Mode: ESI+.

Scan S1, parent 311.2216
tall, >50%: 105.069 [C8H9+], 107.085 [C8H11+], 109.101 [C8H13+], 119.085 [C9H11+] | medium, 15-50%: 108.058, 109.064 [C7H9O+], 117.070 [C9H9+], 131.084, 141.068, 157.100 [C12H13+], 159.114, 165.125, 184.032, 185.041 | short, <15%: 109.029 [C6H5O2+], 121.100, 123.075, 140.033, 167.140, 181.096, 186.141, 212.120
Which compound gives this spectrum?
Composition C18H31O4+; not identified further. (p = 0.94). Observed at 10.5 min.

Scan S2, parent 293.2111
tall, >50%: 107.049 [C7H7O+], 121.064 [C8H9O+] | medium, 15-50%: 105.069 [C8H9+], 107.085 [C8H11+], 108.057 [C7H8O+•], 109.063, 151.111 [C10H15O+], 164.119 [C11H16O+•], 177.126 [C12H17O+] | short, <15%: 116.062 [C9H8+•], 117.069 [C9H9+], 119.084, 121.099, 122.073, 123.080 [C8H11O+], 131.085 [C10H11+], 133.100, 143.085 [C11H11+], 163.110 [C11H15O+], 165.126 [C11H17O+], 191.141 [C13H19O+], 293.209 [precursor]
Best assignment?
Composition C18H29O3+; not identified further. (p = 0.99). Observed at 10.8 min.

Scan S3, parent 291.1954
tall, >50%: 105.069 [C8H9+] | medium, 15-50%: 107.049 [C7H7O+], 107.085 [C8H11+], 117.068, 128.060, 129.068, 131.084 [C10H11+] | short, <15%: 103.053, 115.054 [C9H7+], 119.084 [C9H11+], 121.065 [C8H9O+], 127.052, 130.076, 133.100, 134.067, 142.077, 143.084 [C11H11+], 144.093, 145.101 [C11H13+], 147.082, 167.083, 205.105
Which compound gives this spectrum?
Composition C18H27O3+; not identified further. (p = 1.00). Observed at 10.6 min.

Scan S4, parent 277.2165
tall, >50%: 105.070 [C8H9+], 107.085 [C8H11+] | medium, 15-50%: 119.084 [C9H11+], 121.100 | short, <15%: 103.054 [C8H7+], 109.101 [C8H13+], 115.053, 117.070 [C9H9+], 128.061, 129.068, 131.085 [C10H11+], 133.101, 135.116 [C10H15+], 143.085 [C11H11+], 145.101, 147.116, 171.116
Identity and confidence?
Composition C18H29O2+; not identified further. Likely class: Prenol lipids. (p = 1.00). Observed at 10.5 min.

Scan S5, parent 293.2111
tall, >50%: 107.049 [C7H7O+], 121.065 [C8H9O+] | medium, 15-50%: 105.069 [C8H9+], 107.085 [C8H11+], 108.056 [C7H8O+•], 109.065 [C7H9O+], 117.069 [C9H9+], 119.085 [C9H11+], 129.068, 149.097, 151.112 [C10H15O+], 164.120, 177.127 [C12H17O+], 293.212 [precursor] | short, <15%: 109.103, 116.062, 125.095 [C8H13O+], 131.086 [C10H11+], 133.065 [C9H9O+], 133.100, 135.079, 178.074
Which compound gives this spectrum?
Composition C18H29O3+; not identified further. (p = 0.99). Observed at 10.8 min.
Chance of each structure for C18H28O3 [M+H]+: 15% FA 18:4+1O, CCC=CCC1C(=O)C=CC1CCCCCCCC(=O)O; 85% none of these

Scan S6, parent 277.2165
tall, >50%: 105.070 [C8H9+], 107.085 [C8H11+] | medium, 15-50%: 109.101 [C8H13+], 119.085 [C9H11+], 121.101 | short, <15%: 103.053 [C8H7+], 117.069 [C9H9+], 129.068 [C10H9+], 131.085 [C10H11+], 133.101, 135.116 [C10H15+], 143.085 [C11H11+], 147.117
Annotation?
Composition C18H29O2+; not identified further. Likely class: Prenol lipids. (p = 1.00). Observed at 10.6 min.

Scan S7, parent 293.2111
tall, >50%: 107.049 [C7H7O+], 121.065 [C8H9O+], 151.111 [C10H15O+] | medium, 15-50%: 105.069 [C8H9+], 107.085 [C8H11+], 108.056 [C7H8O+•], 109.065 [C7H9O+], 117.069 [C9H9+], 119.085 [C9H11+], 135.079 [C9H11O+], 293.208 [precursor] | short, <15%: 111.042, 121.101, 122.073, 131.083, 133.063 [C9H9O+], 133.101, 145.100 [C11H13+], 147.079, 164.119 [C11H16O+•], 177.130, 189.068
Which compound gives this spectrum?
Composition C18H29O3+; not identified further. (p = 0.99). Observed at 10.7 min.
Chance of each structure for C18H28O3 [M+H]+: 15% FA 18:4+1O, CCC=CCC1C(=O)C=CC1CCCCCCCC(=O)O; 85% none of these

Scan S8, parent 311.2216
tall, >50%: 105.069 [C8H9+], 107.049 [C7H7O+], 121.064 [C8H9O+] | medium, 15-50%: 107.085 [C8H11+], 109.064 [C7H9O+], 109.101 [C8H13+], 117.070 [C9H9+], 119.084, 121.100, 131.086 [C10H11+], 165.126 [C11H17O+], 293.211 [C18H29O3+] | short, <15%: 108.056 [C7H8O+•], 115.055, 123.078, 127.072, 135.080 [C9H11O+], 145.099, 147.115, 151.113, 157.099, 177.126 [C12H17O+]
Annotation?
Composition C18H31O4+; not identified further. (p = 0.94). Observed at 10.8 min.

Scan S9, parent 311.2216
tall, >50%: 105.070 [C8H9+] | medium, 15-50%: 105.034 [C7H5O+], 121.065 [C8H9O+], 131.085 [C10H11+], 145.102 [C11H13+], 159.117 [C12H15+], 191.142 [C13H19O+], 293.211 [C18H29O3+] | short, <15%: 107.049 [C7H7O+], 107.086 [C8H11+], 117.069 [C9H9+], 119.084, 129.067, 135.114, 141.090 [C8H13O2+], 164.116, 174.103, 175.108, 176.079, 177.126 [C12H17O+], 181.101, 183.116
Which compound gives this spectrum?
Composition C18H31O4+; not identified further. (p = 1.00). Observed at 10.7 min.

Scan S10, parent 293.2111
tall, >50%: 105.070 [C8H9+], 107.049 [C7H7O+], 109.065 [C7H9O+], 121.065 [C8H9O+] | medium, 15-50%: 107.085 [C8H11+], 108.057 [C7H8O+•], 117.069 [C9H9+], 121.100, 131.086, 149.093 | short, <15%: 103.054 [C8H7+], 111.078, 115.055 [C9H7+], 119.084 [C9H11+], 129.068 [C10H9+], 130.076 [C10H10+•], 133.101, 145.101 [C11H13+], 151.113, 164.120 [C11H16O+•], 237.145, 293.209 [precursor]
Best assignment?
Composition C18H29O3+; not identified further. (p = 0.99). Observed at 10.6 min.

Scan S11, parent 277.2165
tall, >50%: 105.070 [C8H9+], 107.085 [C8H11+] | medium, 15-50%: 119.084 [C9H11+], 121.100 | short, <15%: 103.053, 109.101 [C8H13+], 117.070 [C9H9+], 128.061, 129.069, 131.085 [C10H11+], 133.101, 135.117 [C10H15+], 147.115
What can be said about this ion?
Composition C18H29O2+; not identified further. Likely class: Prenol lipids. (p = 1.00). Observed at 10.7 min.

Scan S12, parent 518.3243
tall, >50%: 104.106 [C5H14NO+], 184.073 [C5H15NO4P+] | medium, 15-50%: 124.999 [C2H6O4P+] | short, <15%: 101.062, 111.078, 119.084, 125.097, 135.078, 137.095 [C9H13O+], 139.077, 145.102, 147.078, 166.060, 172.134, 195.003, 217.124, 227.143 [C16H19O+], 229.160, 248.116, 265.036, 300.190, 392.047
Best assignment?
Lipid: LPC 18:3 (C26H48NO7P, [M+H]+). The chain is known only by its carbons and double bonds. Observed at 10.6 min.

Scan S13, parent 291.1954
tall, >50%: 105.069 [C8H9+], 107.049 [C7H7O+], 117.069 [C9H9+], 128.061 [C10H8+•], 129.069 [C10H9+] | medium, 15-50%: 103.053 [C8H7+], 109.064 [C7H9O+], 115.053, 116.062 [C9H8+•], 118.077 [C9H10+•], 119.084, 121.065 [C8H9O+], 131.084, 143.086 [C11H11+], 145.099 | short, <15%: 106.078, 107.084, 133.065 [C9H9O+], 159.113, 161.132 [C12H17+], 167.086, 247.081
What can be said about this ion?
Composition C18H27O3+; not identified further. (p = 1.00). Observed at 10.6 min.

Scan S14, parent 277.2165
tall, >50%: 105.070 [C8H9+], 107.085 [C8H11+] | medium, 15-50%: 119.085 [C9H11+], 121.100 | short, <15%: 103.053, 106.075, 109.101 [C8H13+], 111.078, 115.052, 117.069 [C9H9+], 122.091, 127.864, 129.070, 131.084, 133.100, 135.116 [C10H15+], 145.098, 149.093
Which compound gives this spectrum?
Composition C18H29O2+; not identified further. Likely class: Prenol lipids. (p = 1.00). Observed at 10.8 min.

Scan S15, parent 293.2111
tall, >50%: 105.070 [C8H9+], 107.049 [C7H7O+], 109.065 [C7H9O+], 119.085 [C9H11+], 121.065 [C8H9O+] | medium, 15-50%: 107.085 [C8H11+], 108.056 [C7H8O+•], 109.100 [C8H13+], 117.070 [C9H9+], 121.099, 129.069 [C10H9+], 131.084, 135.079, 145.100 [C11H13+], 149.096 [C10H13O+], 151.109 | short, <15%: 103.052, 123.079, 128.062 [C10H8+•], 133.101, 161.096 [C11H13O+], 165.126 [C11H17O+]
What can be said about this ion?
Composition C18H29O3+; not identified further. (p = 1.00) May be an in-source fragment of S9. Observed at 10.6 min.

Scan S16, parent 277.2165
tall, >50%: 105.070 [C8H9+], 107.085 [C8H11+] | medium, 15-50%: 119.085 [C9H11+], 121.100 | short, <15%: 103.053, 109.101 [C8H13+], 117.070 [C9H9+], 128.061, 129.069 [C10H9+], 131.085 [C10H11+], 133.101, 135.116 [C10H15+]
Annotation?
Composition C18H29O2+; not identified further. Likely class: Prenol lipids. (p = 1.00). Observed at 10.6 min.

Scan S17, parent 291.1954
tall, >50%: 105.070 [C8H9+], 107.049 [C7H7O+], 109.064 [C7H9O+], 129.070 [C10H9+] | medium, 15-50%: 103.053 [C8H7+], 105.033 [C7H5O+], 109.100 [C8H13+], 115.054 [C9H7+], 117.070 [C9H9+], 123.044 [C7H7O2+], 123.116 [C9H15+], 131.082, 133.065 [C9H9O+], 135.090, 141.069 [C11H9+], 142.077 [C11H10+•], 143.085 [C11H11+], 157.100 [C12H13+], 167.086 | short, <15%: 146.111, 148.111, 159.078
What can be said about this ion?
Composition C18H27O3+; not identified further. (p = 1.00). Observed at 10.7 min.

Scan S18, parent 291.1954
tall, >50%: 105.070 [C8H9+], 107.049 [C7H7O+], 117.070 [C9H9+] | medium, 15-50%: 108.057 [C7H8O+•], 115.055 [C9H7+], 116.060, 119.084 [C9H11+], 123.081, 129.068, 131.086 [C10H11+], 133.101, 147.079 [C10H11O+], 172.088 [C12H12O+•], 179.084 | short, <15%: 128.064, 133.065 [C9H9O+], 137.095, 144.054, 148.087 [C10H12O+•], 177.145, 233.059, 249.163
Best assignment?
Composition C18H27O3+; not identified further. (p = 1.00). Observed at 10.6 min.

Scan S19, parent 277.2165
tall, >50%: 105.070 [C8H9+], 107.085 [C8H11+] | medium, 15-50%: 119.085 [C9H11+] | short, <15%: 103.053, 109.101 [C8H13+], 115.054, 117.070 [C9H9+], 121.100, 129.070 [C10H9+], 131.085 [C10H11+], 133.101, 135.116 [C10H15+]
What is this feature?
Composition C18H29O2+; not identified further. Likely class: Prenol lipids. (p = 1.00). Observed at 10.7 min.

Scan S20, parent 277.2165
tall, >50%: 105.070 [C8H9+], 107.085 [C8H11+] | medium, 15-50%: 119.085 [C9H11+], 121.100 | short, <15%: 103.054 [C8H7+], 109.101 [C8H13+], 117.070 [C9H9+], 129.069 [C10H9+], 131.085 [C10H11+], 133.101, 135.116 [C10H15+]
Best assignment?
Composition C18H29O2+; not identified further. (p = 1.00). Observed at 10.6 min.

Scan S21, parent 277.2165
tall, >50%: 105.070 [C8H9+], 107.085 [C8H11+] | medium, 15-50%: 119.085 [C9H11+], 121.100 | short, <15%: 103.053 [C8H7+], 106.078, 109.101 [C8H13+], 115.054, 117.070 [C9H9+], 129.069 [C10H9+], 131.085 [C10H11+], 133.100, 135.116 [C10H15+]
Annotation?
Composition C18H29O2+; not identified further. Likely class: Prenol lipids. (p = 1.00). Observed at 10.7 min.

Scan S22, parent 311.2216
tall, >50%: 105.070 [C8H9+] | medium, 15-50%: 107.086 [C8H11+], 109.101 [C8H13+], 117.070 [C9H9+], 131.086 [C10H11+], 152.063, 184.033, 185.040 | short, <15%: 103.052, 109.065 [C7H9O+], 111.078, 119.088, 127.072, 130.078, 133.101, 137.095 [C9H13O+], 141.068, 144.091, 145.102 [C11H13+], 154.079, 165.125, 226.068
Best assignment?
Composition C18H31O4+; not identified further. (p = 0.94). Observed at 10.5 min.

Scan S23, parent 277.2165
tall, >50%: 105.070 [C8H9+], 107.085 [C8H11+] | medium, 15-50%: 119.085 [C9H11+], 121.100 | short, <15%: 103.054 [C8H7+], 106.076, 109.101 [C8H13+], 117.070 [C9H9+], 129.069 [C10H9+], 131.085 [C10H11+], 133.101, 135.116 [C10H15+], 143.085, 145.101
What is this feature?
Composition C18H29O2+; not identified further. Likely class: Prenol lipids. (p = 1.00). Observed at 10.6 min.

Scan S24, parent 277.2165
tall, >50%: 105.070 [C8H9+], 107.085 [C8H11+] | medium, 15-50%: 119.085 [C9H11+], 121.100 | short, <15%: 103.054 [C8H7+], 106.077, 109.101 [C8H13+], 115.054, 117.070 [C9H9+], 129.069, 131.085 [C10H11+], 133.101, 135.116 [C10H15+]
What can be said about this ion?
Composition C18H29O2+; not identified further. Likely class: Prenol lipids. (p = 1.00). Observed at 10.7 min.

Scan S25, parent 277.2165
tall, >50%: 105.070 [C8H9+], 107.085 [C8H11+] | medium, 15-50%: 109.101 [C8H13+], 119.085 [C9H11+], 121.100 | short, <15%: 103.054 [C8H7+], 106.078, 115.053, 117.069 [C9H9+], 128.061, 129.069 [C10H9+], 131.086, 133.101, 135.116 [C10H15+], 143.085 [C11H11+], 145.102, 149.132
Which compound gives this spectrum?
Composition C18H29O2+; not identified further. Likely class: Prenol lipids. (p = 1.00). Observed at 10.8 min.

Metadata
Source: Oldenlandia diffusa
Mass spectrometer: 6545 Q-TOF LC/MS
Preparation in this study: 50% ethanol extract; LC-Q-TOF (Agilent 6545), positive ion mode, data-dependent acquisition.
Run details: material: herbal medicine (traditional Chinese medicine) extract; extract: 50% ethanol
Data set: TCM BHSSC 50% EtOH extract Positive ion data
